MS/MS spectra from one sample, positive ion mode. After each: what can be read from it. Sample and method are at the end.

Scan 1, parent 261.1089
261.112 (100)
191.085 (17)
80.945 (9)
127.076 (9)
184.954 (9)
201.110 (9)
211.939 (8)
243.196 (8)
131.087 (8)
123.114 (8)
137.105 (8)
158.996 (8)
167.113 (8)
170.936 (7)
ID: No confident match or formula. Elutes at 5.1 min.

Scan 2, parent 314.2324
314.233 (100) C17H32NO4+ precursor
85.028 (35) C4H5O2+
255.158 (10) C14H23O4+
135.117 (3)
144.102 (2) C7H14NO2+
256.163 (2)
86.031 (1)
153.128 (1)
93.071 (1)
107.085 (1)
ID: CAR 10:1, C17H31NO4, [M+H]+; acylcarnitine by its class-specific fragments. Double-bond position and branching are not determined. Elutes at 5.1 min.

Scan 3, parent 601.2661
299.139 (100) C17H19N2O3+
285.123 (17) C16H17N2O3+
303.133 (15) C16H19N2O4+
300.141 (12)
601.267 (12) C33H37N4O7+ precursor
271.145 (10)
243.114 (7)
254.116 (6)
301.147 (5)
257.126 (5)
184.073 (5)
304.141 (3)
225.102 (3)
226.105 (3)
ID: Composition C33H37N4O7+; not identified further. Elutes at 5.1 min.

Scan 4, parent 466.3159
430.296 (100) C26H40NO4+
412.284 (58) C26H38NO3+
431.301 (54) C26H41NO4+•
448.302 (21)
173.130 (19)
355.256 (17)
337.251 (14) C24H33O+
123.083 (13)
223.149 (13)
300.138 (13)
161.130 (12)
201.172 (12)
77.042 (12)
199.149 (12)
ID: Composition C26H44NO6+; not identified further. Elutes at 5.2 min.
Chance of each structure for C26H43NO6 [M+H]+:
5% CC(CCC(=O)NCC(=O)O)C1CCC2C3(O)CCC4CC(O)CCC4(C)C3CC(O)C12C
3% glycohyocholic acid, CC(CCC(=O)NCC(=O)O)C1CCC2C3C(O)C(O)C4CC(O)CCC4(C)C3CCC12C
3% CC(CCC(=O)NCC(=O)O)C1CCC2C3CC(O)C4CC(O)CCC4(C)C3CC(O)C12C
89% other

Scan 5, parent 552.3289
552.329 (100) C26H51NO9P+ precursor
184.072 (90)
104.107 (48) C5H14NO+
534.324 (13)
185.080 (13) C9H13O4+
124.999 (12) C2H6O4P+
86.097 (8) C5H12N+
454.296 (8)
158.902 (6)
412.197 (6)
516.319 (6)
455.297 (5)
177.119 (4)
506.208 (4)
ID: Composition C26H51NO9P+; not identified further. Elutes at 5.4 min.

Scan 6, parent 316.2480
316.248 (100) C17H34NO4+ precursor
85.028 (35) C4H5O2+
257.175 (9) C14H25O4+
155.142 (3) C10H19O+
144.101 (2) C7H14NO2+
86.031 (1)
258.178 (1)
95.084 (1)
ID: acylcarnitine; CAR 10:0; C17H33NO4; [M+H]+. Elutes at 5.5 min.

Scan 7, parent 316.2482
316.249 (100) C17H34NO4+ precursor
85.028 (44) C4H5O2+
257.175 (11)
155.143 (4) C10H19O+
144.102 (3) C7H14NO2+
86.031 (2)
258.178 (1)
95.085 (1)
81.068 (1)
ID: Lipid: CAR 10:0 (C17H33NO4, [M+H]+). Elutes at 5.5 min.

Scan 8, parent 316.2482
316.249 (100) C17H34NO4+ precursor
85.028 (36) C4H5O2+
257.175 (11) C14H25O4+
155.143 (2) C10H19O+
144.102 (2) C7H14NO2+
86.031 (1)
258.181 (1)
ID: Fragments are those of a acylcarnitine. Mass fits CAR 10:0, C17H33NO4, as [M+H]+. Elutes at 5.5 min.

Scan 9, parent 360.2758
360.272 (100) C19H38NO5+ precursor
85.028 (53) C4H5O2+
145.048 (9)
339.225 (7)
207.143 (7)
164.018 (6)
283.206 (6)
111.077 (6)
311.959 (6)
269.024 (5)
140.013 (5)
289.223 (5)
251.018 (5)
103.037 (5)
ID: acylcarnitine; CAR 12:0;O; C19H37NO5; [M+H]+. Only the carbons, unsaturation and extra oxygens of the chain are known. Elutes at 5.6 min.

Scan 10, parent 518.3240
184.074 (100)
518.323 (93) C26H49NO7P+ precursor
104.108 (25) C5H14NO+
382.666 (22)
418.192 (18)
223.044 (15)
229.195 (15) C17H25+
174.920 (14)
173.137 (13)
197.051 (13)
239.161 (13)
319.200 (13)
93.068 (13)
159.068 (13) C10H9NO+•
ID: LPC 18:3, C26H48NO7P, [M+H]+; lysophosphatidylcholine by its class-specific fragments. Double-bond position and branching are not determined. Elutes at 5.8 min.

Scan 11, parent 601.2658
299.139 (100) C17H19N2O3+
303.134 (26) C16H19N2O4+
300.143 (23)
301.153 (8) C17H21N2O3+
285.123 (5) C16H17N2O3+
271.142 (4)
301.119 (4) C16H17N2O4+
304.132 (4)
243.113 (4)
255.113 (4)
225.102 (3)
239.119 (3)
601.269 (2) C33H37N4O7+ precursor
240.125 (2)
ID: Composition C33H37N4O7+; not identified further. Likely class: Tetrapyrroles and derivatives. Elutes at 5.9 min.

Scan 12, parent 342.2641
342.264 (100) C19H36NO4+ precursor
85.028 (40) C4H5O2+
240.230 (19) C15H30NO+
283.188 (10)
241.236 (7)
86.031 (5)
144.102 (3) C7H14NO2+
163.146 (3)
242.242 (3)
158.053 (3)
108.087 (2)
145.108 (2)
209.196 (2)
247.006 (2)
ID: Lipid: CAR 12:1 (C19H35NO4, [M+H]+). Elutes at 5.9 min.

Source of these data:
Source: Homo sapiens
Acquired on: maXis 4G
Preparation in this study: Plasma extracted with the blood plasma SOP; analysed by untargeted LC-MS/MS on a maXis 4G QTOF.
Clinical group: healthy
Material: blood plasma
Data set: Nobel twin study blood plasma
